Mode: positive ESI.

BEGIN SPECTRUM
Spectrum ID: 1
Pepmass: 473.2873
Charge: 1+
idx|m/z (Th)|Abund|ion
1|83.086|3|C6H11+
2|97.029|7|C5H5O2+
3|141.055|4|C7H9O3+
4|145.100|2|C11H13+
5|149.133|2|C11H17+
6|155.070|4|C8H11O3+
7|201.164|2|C15H21+
8|217.159|1|C15H21O+
9|227.179|8|C17H23+
10|253.194|2|
11|255.174|2|C18H23O+
12|273.183|2|C16H26NaO2+
13|281.192|4|
14|299.201|9|C20H27O2+
15|313.181|2|
16|317.211|20|
17|339.192|3|C20H28NaO3+
18|373.273|5|
19|391.283|6|
20|399.213|6|C22H32NaO5+ (C4H10O lost)
21|413.266|24|C24H38NaO4+ (C2H4O2 lost)
22|473.287|100|C26H42NaO6+ (precursor)
END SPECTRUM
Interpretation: C26H42NaO6+; most likely C26H42O6 as [M+Na]+. No structure assigned. Class: Prenol lipids. tR 7.4 min.

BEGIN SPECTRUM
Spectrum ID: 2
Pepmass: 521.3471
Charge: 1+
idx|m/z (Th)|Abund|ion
1|79.873|3|
2|82.918|3|
3|203.143|5|C14H19O+
4|249.145|4|
5|297.187|4|
6|335.343|6|
7|335.379|8|
8|357.244|4|
9|387.952|3|
10|437.302|6|
11|449.303|12|C30H41O3+ (H8O4 lost)
12|467.314|23|C30H43O4+ (3 H2O lost)
13|485.259|7|
14|485.326|100|C30H45O5+ (2 H2O lost)
15|503.338|43|C30H47O6+ (H2O lost)
END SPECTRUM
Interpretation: Composition C30H49O7+; not identified further. Class: Prenol lipids. tR 5.0 min.

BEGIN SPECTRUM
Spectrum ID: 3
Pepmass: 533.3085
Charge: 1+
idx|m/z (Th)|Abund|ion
1|83.011|1|
2|133.100|1|
3|149.132|1|
4|163.070|1|
5|181.086|1|
6|187.148|1|
7|197.944|1|
8|205.019|1|
9|311.197|3|C19H28NaO2+
10|313.180|1|
11|318.988|1|
12|326.852|1|
13|339.194|6|C20H28NaO3+
14|399.215|9|C22H32NaO5+
15|413.265|8|C24H38NaO4+
16|455.280|1|
17|459.235|31|C24H36NaO7+ (C4H10O lost)
18|464.084|1|
19|473.227|1|
20|473.288|14|C26H42NaO6+ (C2H4O2 lost)
21|515.368|1|
22|533.308|100|C28H46NaO8+ (precursor)
END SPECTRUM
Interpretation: C28H46NaO8+; most likely C28H46O8 as [M+Na]+. No structure assigned. tR 7.9 min.

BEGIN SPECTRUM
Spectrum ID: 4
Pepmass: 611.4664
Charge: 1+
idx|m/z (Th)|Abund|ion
1|93.070|4|C7H9+
2|95.086|7|C7H11+
3|107.086|4|C8H11+
4|109.101|4|C8H13+
5|119.086|4|C9H11+
6|121.101|4|C9H13+
7|133.101|4|C10H13+
8|135.117|6|C10H15+
9|145.101|4|C11H13+
10|147.117|6|C11H15+
11|159.117|4|C12H15+
12|161.132|5|C12H17+
13|173.132|5|C13H17+
14|241.196|7|C18H25+
15|259.206|15|C18H27O+
16|261.221|5|C18H29O+
17|333.242|10|C21H33O3+
18|335.258|18|C21H35O3+
19|519.419|6|C36H55O2+ (C3H8O3 lost)
20|537.430|4|C36H57O3+ (C3H6O2 lost)
21|593.458|7|C39H61O4+ (H2O lost)
22|611.467|100|C39H63O5+ (precursor)
END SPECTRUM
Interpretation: Composition C39H63O5+; not identified further. tR 8.3 min.

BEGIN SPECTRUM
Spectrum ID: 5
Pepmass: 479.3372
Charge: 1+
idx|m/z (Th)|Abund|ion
1|81.071|2|
2|82.915|2|
3|82.919|2|
4|82.926|2|
5|85.065|2|
6|95.086|3|
7|195.066|4|C10H11O4+
8|223.096|5|C12H15O4+
9|237.113|10|C13H17O4+
10|249.112|10|C14H17O4+
11|251.127|3|
12|263.129|3|
13|277.145|2|
14|307.190|3|
15|307.283|2|
16|317.180|2|
17|319.191|3|
18|333.205|2|
19|379.249|2|
20|443.315|7|C28H43O4+ (2 H2O lost)
21|461.326|100|C28H45O5+ (H2O lost)
22|479.337|32|C28H47O6+ (precursor)
END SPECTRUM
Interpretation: C28H47O6+; most likely C28H46O6 as [M+H]+. No structure assigned. tR 6.5 min.

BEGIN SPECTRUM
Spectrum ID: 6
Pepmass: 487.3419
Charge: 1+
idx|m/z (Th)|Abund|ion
1|95.086|8|C7H11+
2|133.101|6|C10H13+
3|171.117|5|C13H15+
4|173.132|7|C13H17+
5|175.112|5|C12H15O+
6|199.148|8|C15H19+
7|201.164|7|C15H21+
8|217.160|6|C15H21O+
9|219.174|7|C15H23O+
10|231.173|6|C16H23O+
11|249.184|16|C16H25O2+
12|251.165|9|C15H23O3+
13|259.169|11|C17H23O2+
14|335.347|6|
15|335.385|10|
16|409.274|6|C27H37O3+ (C3H10O2 lost)
17|421.309|7|C29H41O2+ (CH6O3 lost)
18|433.312|13|C30H41O2+ (3 H2O lost)
19|439.322|8|C29H43O3+ (CH4O2 lost)
20|451.321|55|C30H43O3+ (2 H2O lost)
21|469.332|77|C30H45O4+ (H2O lost)
22|487.343|100|C30H47O5+ (precursor)
END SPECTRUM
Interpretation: Composition C30H47O5+; not identified further. tR 5.2 min.

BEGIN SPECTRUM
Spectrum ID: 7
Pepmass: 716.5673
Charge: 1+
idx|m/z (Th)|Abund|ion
1|57.070|2|
2|60.045|7|C2H6NO+
3|67.055|4|
4|81.070|5|C6H9+
5|83.086|3|
6|85.102|2|
7|93.070|2|
8|95.086|6|C7H11+
9|107.086|3|
10|109.101|4|C8H13+
11|121.102|7|C9H13+
12|123.117|3|
13|135.117|5|C10H15+
14|239.235|2|
15|247.242|4|C18H31+
16|264.268|7|C18H34N+
17|272.257|10|
18|282.280|14|C18H36NO+
19|518.493|4|
20|536.503|100|C34H66NO3+
21|554.517|17|C34H68NO4+
22|575.503|34|C37H67O4+
END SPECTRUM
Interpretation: Composition C40H78NO9+; not identified further. Class: Sphingolipids. tR 7.5 min.

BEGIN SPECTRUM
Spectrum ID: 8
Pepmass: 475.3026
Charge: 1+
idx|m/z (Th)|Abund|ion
1|135.080|3|C9H11O+
2|191.106|1|C12H15O2+
3|221.044|1|
4|325.179|1|
5|341.208|23|C20H30NaO3+
6|401.229|26|C22H34NaO5+ (C4H10O lost)
7|415.281|25|C24H40NaO4+ (C2H4O2 lost)
8|475.303|100|C26H44NaO6+ (precursor)
END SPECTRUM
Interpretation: C26H44NaO6+; most likely C26H44O6 as [M+Na]+. No structure assigned. tR 7.8 min.

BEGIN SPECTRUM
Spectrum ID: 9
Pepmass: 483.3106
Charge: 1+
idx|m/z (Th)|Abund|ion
1|95.086|8|C7H11+
2|133.101|6|C10H13+
3|185.096|8|C13H13O+
4|195.137|6|C12H19O2+
5|211.112|6|C15H15O+
6|225.127|17|C16H17O+
7|239.143|7|C17H19O+
8|265.121|7|C18H17O2+
9|283.132|10|C18H19O3+
10|297.186|17|C20H25O2+
11|323.201|8|C22H27O2+
12|337.216|22|C23H29O2+
13|355.226|26|C23H31O3+
14|395.219|17|
15|417.280|8|C29H37O2+ (CH6O3 lost)
16|435.289|9|C29H39O3+ (CH4O2 lost)
17|437.303|7|C29H41O3+ (CH2O2 lost)
18|442.159|16|
19|447.289|18|C30H39O3+ (2 H2O lost)
20|453.149|7|
21|465.300|100|C30H41O4+ (H2O lost)
22|483.312|100|C30H43O5+ (precursor)
END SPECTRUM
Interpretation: Composition C30H43O5+; not identified further. tR 4.6 min.

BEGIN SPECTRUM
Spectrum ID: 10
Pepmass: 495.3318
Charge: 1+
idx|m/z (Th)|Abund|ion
1|69.070|5|C5H9+
2|81.070|10|C6H9+
3|82.930|5|
4|85.065|4|C5H9O+
5|95.086|7|C7H11+
6|195.065|8|C10H11O4+
7|223.096|14|C12H15O4+
8|237.112|12|C13H17O4+
9|249.112|8|C14H17O4+
10|263.127|5|C15H19O4+
11|291.162|6|
12|292.945|4|
13|305.175|6|C18H25O4+
14|307.190|8|C18H27O4+
15|317.175|24|
16|319.190|5|C19H27O4+
17|335.184|7|C19H27O5+
18|335.395|6|
19|441.299|6|C28H41O4+ (3 H2O lost)
20|459.310|31|C28H43O5+ (2 H2O lost)
21|477.321|100|C28H45O6+ (H2O lost)
22|495.333|77|C28H47O7+ (precursor)
END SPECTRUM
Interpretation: Ion formula probably C28H47O7+. tR 5.6 min.

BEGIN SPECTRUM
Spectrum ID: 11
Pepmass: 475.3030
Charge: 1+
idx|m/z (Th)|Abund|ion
1|59.942|1|
2|73.930|2|
3|83.011|1|C2H4NaO2+
4|83.086|2|C6H11+
5|105.971|2|
6|255.157|4|C12H24NaO4+
7|283.131|2|
8|313.346|2|
9|325.906|2|
10|341.208|25|C20H30NaO3+
11|376.416|2|
12|401.230|30|C22H34NaO5+ (C4H10O lost)
13|415.281|30|C24H40NaO4+ (C2H4O2 lost)
14|446.189|2|
15|449.149|3|
16|475.303|100|C26H44NaO6+ (precursor)
END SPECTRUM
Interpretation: C26H44NaO6+; most likely C26H44O6 as [M+Na]+. No structure assigned. tR 8.5 min.

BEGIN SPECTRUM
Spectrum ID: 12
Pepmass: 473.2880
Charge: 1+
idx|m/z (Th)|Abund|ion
1|63.914|3|
2|70.050|3|
3|97.029|5|C5H5O2+
4|104.080|4|
5|109.101|5|C8H13+
6|127.118|3|
7|141.055|7|C7H9O3+
8|227.178|6|
9|299.200|7|
10|317.211|15|C20H29O3+
11|335.314|4|
12|339.194|10|C20H28NaO3+
13|373.275|8|C24H37O3+
14|391.285|11|C24H39O4+ (C2H3NaO2 lost)
15|399.214|16|C22H32NaO5+ (C4H10O lost)
16|413.266|63|C24H38NaO4+ (C2H4O2 lost)
17|454.230|4|
18|473.288|100|C26H42NaO6+ (precursor)
END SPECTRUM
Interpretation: C26H42NaO6+; most likely C26H42O6 as [M+Na]+. No structure assigned. Class: Prenol lipids. tR 7.0 min.

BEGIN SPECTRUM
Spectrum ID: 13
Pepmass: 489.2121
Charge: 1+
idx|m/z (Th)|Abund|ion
1|109.102|3|
2|111.081|2|
3|119.086|4|
4|123.117|6|C9H15+
5|127.039|3|
6|133.101|2|
7|147.116|2|
8|149.060|3|
9|155.071|2|
10|175.039|11|C10H7O3+
11|177.055|21|C10H9O3+
12|177.163|2|
13|187.148|3|
14|193.049|3|
15|203.034|13|C11H7O4+
16|205.159|5|C14H21O+
17|215.143|7|C15H19O+
18|221.044|100|C11H9O5+
19|233.153|12|C15H21O2+
20|239.055|37|C11H11O6+
21|251.164|8|C15H23O3+
22|489.211|12|C26H33O9+ (precursor)
END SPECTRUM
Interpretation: Composition C26H33O9+; not identified further. tR 7.4 min.

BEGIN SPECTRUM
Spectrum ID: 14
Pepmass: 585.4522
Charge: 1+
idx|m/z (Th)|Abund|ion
1|67.055|13|C5H7+
2|81.071|16|C6H9+
3|95.086|19|C7H11+
4|107.086|10|C8H11+
5|109.101|19|C8H13+
6|121.101|14|C9H13+
7|123.117|11|C9H15+
8|131.086|13|C10H11+
9|135.117|10|C10H15+
10|145.101|11|C11H13+
11|147.117|14|C11H15+
12|149.132|11|C11H17+
13|159.116|11|C12H15+
14|161.133|9|C12H17+
15|189.166|8|
16|305.212|8|C19H29O3+
17|307.228|9|C19H31O3+
18|335.259|14|C21H35O3+
19|337.272|8|
20|493.403|13|C34H53O2+ (C3H8O3 lost)
21|567.440|10|C37H59O4+ (H2O lost)
22|585.451|100|C37H61O5+ (precursor)
END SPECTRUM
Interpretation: Composition C37H61O5+; not identified further. tR 7.6 min.

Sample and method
Organism: Vaccinium angustifolium
Mass spectrometer: Orbitrap Fusion
This injection: material: stem; setting: botanical garden, adult live plants
Data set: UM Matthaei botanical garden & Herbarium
